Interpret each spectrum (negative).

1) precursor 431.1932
57.033;0.031|59.013;0.166|67.018;0.037|68.997;0.039|69.033;0.058|71.013;0.128|80.916;0.025|83.013;0.029|85.028;0.177|87.008;0.057|89.023;0.021|95.013;0.038|99.080;0.051|111.008;0.035|113.024;0.185|115.039;0.040 (C5H7O3-)|125.096;0.021|129.019;0.021|139.003;0.023|167.107;1.000 (C10H15O2-)|168.110;0.059|205.072;0.070 (C8H13O6-)|249.062;0.047 (C9H13O8-)|263.078;0.238 (C10H15O8-)|281.088;0.384 (C10H17O9-)|282.092;0.023|349.202;0.028|431.193;0.527 (C20H31O10- precursor)
Best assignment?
The ion is C20H31O10-. Energy setting: 27.5.

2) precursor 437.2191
59.013;0.672|71.013;0.070|87.008;0.109|101.024;0.021|121.065;0.027|173.133;0.046 (C13H17-)|203.144;0.141 (C14H19O-)|205.160;0.058 (C14H21O-)|215.144;0.140 (C15H19O-)|231.139;0.041 (C15H19O2-)|232.147;0.023|233.155;1.000 (C15H21O2-)|234.158;0.107|349.202;0.033
Annotation?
Likely formula C23H34O8 ([M-H]-, ion C23H33O8-). Energy setting: 27.5.

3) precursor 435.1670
59.013;0.089|71.013;0.038|73.028;0.039|101.023;0.024|130.042;0.063|132.057;0.032|158.037;0.174 (C10H6O2-•)|162.032;0.031|185.097;0.036|187.113;0.060 (C13H15O-)|190.027;0.048|213.092;1.000 (C14H13O2-)|214.095;0.076|231.103;0.111 (C14H15O3-)|255.103;0.081 (C16H15O3-)|299.021;0.020|435.164;0.048 (C22H27O9- precursor)
Which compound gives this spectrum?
Likely formula C22H28O9 ([M-H]-, ion C22H27O9-). Energy setting: 27.5.

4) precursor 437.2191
59.013;0.050|71.013;0.035|73.028;0.031|233.155;1.000 (C15H21O2-)|234.158;0.096|247.170;0.020|275.166;0.026
Which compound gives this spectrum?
Likely formula C23H34O8 ([M-H]-, ion C23H33O8-). Energy setting: 27.5.

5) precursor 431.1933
57.033;0.036|59.013;0.165|67.018;0.043|68.997;0.043|69.033;0.057|71.013;0.143|83.013;0.026|85.028;0.187|87.008;0.063|89.023;0.023|91.039;0.020|95.013;0.045|99.081;0.059|111.008;0.042|113.024;0.238|121.102;0.026|129.019;0.021|139.003;0.026|149.097;0.025|167.107;1.000 (C10H15O2-)|168.111;0.057|205.072;0.097 (C8H13O6-)|249.062;0.050 (C9H13O8-)|263.078;0.283 (C10H15O8-)|264.082;0.020|281.088;0.541 (C10H17O9-)|282.092;0.037|431.193;0.519 (C20H31O10- precursor)
What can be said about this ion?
The ion is C20H31O10-. Energy setting: 27.5.

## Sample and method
Study organism: Solidago canadensis
Mass spectrometer: Q Exactive
Title: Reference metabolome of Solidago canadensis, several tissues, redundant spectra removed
